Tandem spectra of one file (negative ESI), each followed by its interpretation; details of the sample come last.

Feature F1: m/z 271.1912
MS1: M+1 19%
199.1702:100[C12H23O2- (C3H4O2 lost)] 200.1750:10
-> Ion C15H27O4-, likely [M-H]- of C15H28O4; structure open. Retention time: 105 s. Energy setting: 20.
Chance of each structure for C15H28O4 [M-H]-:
0.24 3-dodecanoyloxypropanoic acid, CCCCCCCCCCCC(=O)OCCC(=O)O
0.04 2-dodecanoyloxypropanoic acid, CCCCCCCCCCCC(=O)OC(C)C(=O)O
0.72 not listed

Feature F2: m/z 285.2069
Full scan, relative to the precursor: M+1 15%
103.0383:22 104.0513:5 107.1406:6 162.8125:5 199.1686:100[C12H23O2- (C4H6O2 lost)] 200.1765:37 213.1846:6[C13H25O2- (C3H4O2 lost)] 213.1958:6 225.8624:6 227.2036:9
-> Ion C16H29O4-, likely [M-H]- of C16H30O4; structure open. Class: Fatty Acyls. Retention time: 121 s. Energy setting: 20.
Chance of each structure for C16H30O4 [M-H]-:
0.18 4-dodecanoyloxybutanoic acid, CCCCCCCCCCCC(=O)OCCCC(=O)O
0.03 CCCCCCCCCCCC(=O)OC(C)CC(=O)O (in silico)
0.79 not listed

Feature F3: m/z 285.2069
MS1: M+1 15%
103.0400:100[C4H7O3- (C12H22O lost)] 199.1694:70[C12H23O2- (C4H6O2 lost)] 199.1836:25 200.1651:33 201.9465:64 207.1014:24
-> The ion is C16H29O4-. Class: Fatty Acyls. Retention time: 121 s. Energy setting: 20.
Chance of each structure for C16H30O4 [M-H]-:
0.16 2-dodecanoyloxybutanoic acid, CCCCCCCCCCCC(=O)OC(CC)C(=O)O
0.04 4-dodecanoyloxybutanoic acid, CCCCCCCCCCCC(=O)OCCCC(=O)O
0.80 not listed

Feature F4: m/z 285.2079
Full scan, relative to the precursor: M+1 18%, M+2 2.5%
103.0387:43[C4H7O3- (C12H22O lost)] 199.1381:5 199.1699:100[C12H23O2- (C4H6O2 lost)] 199.1831:38 199.2503:5 200.1768:14 213.1763:11 214.1891:3
-> Ion C16H29O4-, likely [M-H]- of C16H30O4; structure open. Class: Fatty Acyls. Retention time: 122 s. Energy setting: 20.
Chance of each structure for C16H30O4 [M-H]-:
0.14 4-dodecanoyloxybutanoic acid, CCCCCCCCCCCC(=O)OCCCC(=O)O
0.13 2-dodecanoyloxybutanoic acid, CCCCCCCCCCCC(=O)OC(CC)C(=O)O
0.73 not listed

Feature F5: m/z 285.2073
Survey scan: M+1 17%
103.0393:26[C4H7O3- (C12H22O lost)] 119.9233:7 141.9440:5 182.9931:5 199.1693:100[C12H23O2- (C4H6O2 lost)] 200.1735:33 213.1999:5
-> Ion C16H29O4-, likely [M-H]- of C16H30O4; structure open. Class: Fatty Acyls. Retention time: 123 s. Energy setting: 20.
Chance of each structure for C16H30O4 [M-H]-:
0.14 4-dodecanoyloxybutanoic acid, CCCCCCCCCCCC(=O)OCCCC(=O)O
0.13 2-dodecanoyloxybutanoic acid, CCCCCCCCCCCC(=O)OC(CC)C(=O)O
0.73 not listed

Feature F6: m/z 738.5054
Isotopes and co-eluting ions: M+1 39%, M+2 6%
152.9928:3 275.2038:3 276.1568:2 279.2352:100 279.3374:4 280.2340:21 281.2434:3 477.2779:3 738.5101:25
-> Ion C41H73NO8P-, likely [M-H]- of C41H74NO8P; structure open. Class: Glycerophospholipids. Retention time: 208 s. Energy setting: 20.

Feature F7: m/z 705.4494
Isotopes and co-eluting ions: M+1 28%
167.0092:8 259.2074:3 277.2171:100[C18H29O2-] 278.2174:13 427.2343:4 445.2444:8 447.2477:4 705.4466:25[C40H66O8P- (precursor)]
-> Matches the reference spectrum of *OCC(COP(=O)(O)OC)O* with * = 2 chains, 36:6 in total: C40H67O8P, ion [M-H]-. Only the total of carbons and double bonds is known. Retention time: 210 s. Energy setting: 20.

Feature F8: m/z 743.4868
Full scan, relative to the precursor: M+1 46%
152.9972:8 170.9991:2 253.2216:2 255.2332:100[C16H31O2-] 256.2368:19 257.2382:2 277.2162:42[C18H29O2-] 278.2201:9 505.2591:3 506.2615:3 743.4872:44
-> Fragments are those of a phosphatidylglycerol (or its isomer BMP). Mass fits PG 16:0_18:3, C40H73O10P, as [M-H]-. Retention time: 216 s. Energy setting: 20.

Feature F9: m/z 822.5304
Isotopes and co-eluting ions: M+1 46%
277.2175:100[C18H29O2-] 278.2180:26 279.2139:15 502.3011:2 762.5076:54[C43H73NO8P- (C2H4O2 lost)] 763.5128:19 763.6814:3 763.8272:2 764.5139:6
-> phosphatidylcholine; PC 18:3_18:3; C44H76NO8P; [M+HCOO]-. Retention time: 217 s. Energy setting: 20.

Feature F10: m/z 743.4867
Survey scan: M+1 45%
152.9960:10[C3H6O5P-] 171.0050:3 255.2323:100[C16H31O2-] 256.2351:20 277.2174:52[C18H29O2-] 278.2196:10 413.2044:3 506.2621:2 743.4854:56[C40H72O10P- (precursor)]
-> PG 16:0_18:3, C40H73O10P, [M-H]-; phosphatidylglycerol (or its isomer BMP) by its class-specific fragments. Double-bond positions are not determined. Retention time: 218 s. Energy setting: 20.

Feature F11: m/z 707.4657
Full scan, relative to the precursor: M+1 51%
110.9849:7[CH4O4P-] 167.0137:2 277.2173:83[C18H29O2-] 278.2143:20 279.2335:100[C18H31O2-] 280.2350:18 445.2515:3 445.4391:3 447.3845:2 707.4711:20[C40H68O8P- (precursor)]
-> Ion C40H68O8P-, likely [M-H]- of C40H69O8P; structure open. Class: Glycerophospholipids. Retention time: 218 s. Energy setting: 20.
Chance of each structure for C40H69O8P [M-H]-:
0.16 CCCCCC=CCC=CCC=CCCCCC(=O)OCC(COP(=O)(O)OC)OC(=O)CCCCCCCC=CCC=CCCCCC (in silico)
0.84 not listed

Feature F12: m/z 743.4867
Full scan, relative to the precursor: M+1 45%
152.9950:8[C3H6O5P-] 171.0089:3 255.2329:100[C16H31O2-] 256.2345:20 277.2174:51[C18H29O2-] 278.2231:13 413.2116:3 505.2571:3 506.2544:2 743.4855:64[C40H72O10P- (precursor)]
-> PG 16:0_18:3, C40H73O10P, [M-H]-; phosphatidylglycerol (or its isomer BMP) by its class-specific fragments. Retention time: 218 s. Energy setting: 20.

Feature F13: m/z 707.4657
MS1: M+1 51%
167.0095:2 168.0033:3 277.2178:70[C18H29O2-] 278.2220:15 279.2331:100[C18H31O2-] 280.2343:20 281.2418:2 707.4692:23[C40H68O8P- (precursor)]
-> Ion C40H68O8P-, likely [M-H]- of C40H69O8P; structure open. Class: Glycerophospholipids. Retention time: 219 s. Energy setting: 20.
Chance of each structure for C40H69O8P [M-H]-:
0.16 CCCCCC=CCC=CCC=CCCCCC(=O)OCC(COP(=O)(O)OC)OC(=O)CCCCCCCC=CCC=CCCCCC (in silico)
0.84 not listed

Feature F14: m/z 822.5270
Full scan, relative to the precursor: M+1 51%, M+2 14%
138.9846:6 168.0532:3 277.2194:100 278.1998:2 278.2223:13 279.2267:2 485.2798:16[C29H42O4P-] 502.2986:4 503.2820:6 762.5049:40[C43H73NO8P- (C2H4O2 lost)] 763.4740:4 763.5125:9 764.5142:4 820.5312:18 822.5364:5
-> phosphatidylcholine; PC 18:3_18:3; C44H76NO8P; [M+HCOO]-. Double-bond positions are not determined. Retention time: 219 s. Energy setting: 20.

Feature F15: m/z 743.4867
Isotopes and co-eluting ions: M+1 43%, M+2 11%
152.9932:8 171.0130:3 255.2321:100[C16H31O2-] 256.2345:17 277.2166:56[C18H29O2-] 278.2180:16 413.2091:3 465.2685:3 505.2498:4 743.4854:68[C40H72O10P- (precursor)]
-> The ion is C40H72O10P-. Class: Glycerophospholipids. Retention time: 219 s. Energy setting: 20.

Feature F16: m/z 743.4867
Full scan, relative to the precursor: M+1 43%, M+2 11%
152.9958:12[C3H6O5P-] 171.0055:4[C3H8O6P-] 227.0264:3 253.2137:4 255.2328:100[C16H31O2-] 256.2361:13 257.2307:5 277.2165:54[C18H29O2-] 278.2158:8 278.2371:5 279.2336:47[C18H31O2-] 280.2337:11 281.2322:3 414.2348:3 505.2448:2 506.2545:4 507.2720:38[C24H44O9P-] 508.2680:6 508.2929:4 508.4751:2 743.4838:93[C40H72O10P- (precursor)]
-> phosphatidylglycerol (or its isomer BMP); PG 16:0_18:3; C40H73O10P; [M-H]-. Chain lengths come from the fragments; sn-positions and double-bond positions are open. Retention time: 220 s. Energy setting: 20.

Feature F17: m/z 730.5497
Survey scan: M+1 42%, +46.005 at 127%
101.0247:26[C4H5O3-] 102.0260:2 113.0240:15[C5H5O3-] 119.0355:9[C4H7O4-] 149.0414:2 161.0474:6 179.0606:10 225.2252:7 226.2267:2 241.2199:5 255.2350:3 265.2237:3 271.2325:11 272.2349:3 296.2645:2 326.2687:100[C19H36NO3-] 327.2738:10 550.4938:4 568.4940:10[C34H66NO5- (C6H10O5 lost)] 568.5216:2 569.5068:2 730.5523:71[C40H76NO10- (precursor)]
-> Ion C40H76NO10-, likely [M-H]- of C40H77NO10; structure open. Retention time: 221 s. Energy setting: 20.

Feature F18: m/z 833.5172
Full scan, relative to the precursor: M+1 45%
152.9935:3 153.9942:2 222.9971:4 241.0116:17[C6H10O8P-] 255.2327:24[C16H31O2-] 256.2383:4 259.0183:1 279.2338:19[C18H31O2-] 280.2331:2 297.0398:2 298.0370:1 315.0512:1 391.2278:9 392.2320:1 409.2400:1 415.2208:1 553.2783:6[C25H46O11P-] 554.2763:2 571.2831:2 572.2944:1 577.2701:1 833.5159:100[C43H78O13P- (precursor)]
-> phosphatidylinositol; PI 16:0_18:2; C43H79O13P; [M-H]-. Retention time: 221 s. Energy setting: 20.

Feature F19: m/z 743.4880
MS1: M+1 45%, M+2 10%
152.9952:16[C3H6O5P-] 171.0051:3 227.0273:5 253.2176:17[C16H29O2-] 254.2233:3 255.2101:2 255.2315:9[C16H31O2-] 275.1978:2 277.2180:7[C18H29O2-] 278.2246:3 279.2322:100[C18H31O2-] 280.2357:26 415.2221:3 507.2715:80[C24H44O9P-] 508.2740:22 509.2804:3 743.4852:50[C40H72O10P- (precursor)]
-> phosphatidylglycerol (or its isomer BMP); PG 34:3; C40H73O10P; [M-H]-. Only the total of carbons and double bonds is known. Retention time: 222 s. Energy setting: 20.

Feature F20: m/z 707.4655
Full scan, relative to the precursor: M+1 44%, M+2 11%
167.0035:3 233.2379:2 277.2191:81[C18H29O2-] 278.2189:20 279.2313:100[C18H31O2-] 280.2366:18 281.2415:3 445.2410:6 447.2510:3 707.4609:20[C40H68O8P- (precursor)]
-> Ion C40H68O8P-, likely [M-H]- of C40H69O8P; structure open. Class: Glycerophospholipids. Retention time: 222 s. Energy setting: 20.
Chance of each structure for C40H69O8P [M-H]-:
0.16 CCCCCC=CCC=CCC=CCCCCC(=O)OCC(COP(=O)(O)OC)OC(=O)CCCCCCCC=CCC=CCCCCC (in silico)
0.84 not listed

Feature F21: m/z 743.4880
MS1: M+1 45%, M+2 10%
152.9964:17[C3H6O5P-] 171.0074:3 227.0295:5 253.2168:20[C16H29O2-] 254.2213:3 255.2341:6[C16H31O2-] 277.2172:4 279.2321:100[C18H31O2-] 280.2361:24 281.2432:3 507.2732:87[C24H44O9P-] 508.2723:27 509.2764:6 743.4846:59[C40H72O10P- (precursor)]
-> Head-group and chain ions give phosphatidylglycerol (or its isomer BMP): PG 16:1_18:2, C40H73O10P, [M-H]-. Retention time: 222 s. Energy setting: 20.

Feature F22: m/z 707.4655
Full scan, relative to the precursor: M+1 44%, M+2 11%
277.2172:70[C18H29O2-] 278.2186:14 279.2322:100[C18H31O2-] 280.2322:15 427.2449:3 447.2355:8 707.4709:15[C40H68O8P- (precursor)]
-> Ion C40H68O8P-, likely [M-H]- of C40H69O8P; structure open. Class: Glycerophospholipids. Retention time: 223 s. Energy setting: 20.
Chance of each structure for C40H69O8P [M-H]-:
0.16 CCCCCC=CCC=CCC=CCCCCC(=O)OCC(COP(=O)(O)OC)OC(=O)CCCCCCCC=CCC=CCCCCC (in silico)
0.84 not listed

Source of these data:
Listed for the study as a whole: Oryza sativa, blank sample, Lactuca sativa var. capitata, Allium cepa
Instrument: Waters Xevo G2 Q-Tof
Run details: growth med: soil (Bonsol II, promix and vermiculite); tissue: leaf, stem; cultivar: Furifurikka
Dataset: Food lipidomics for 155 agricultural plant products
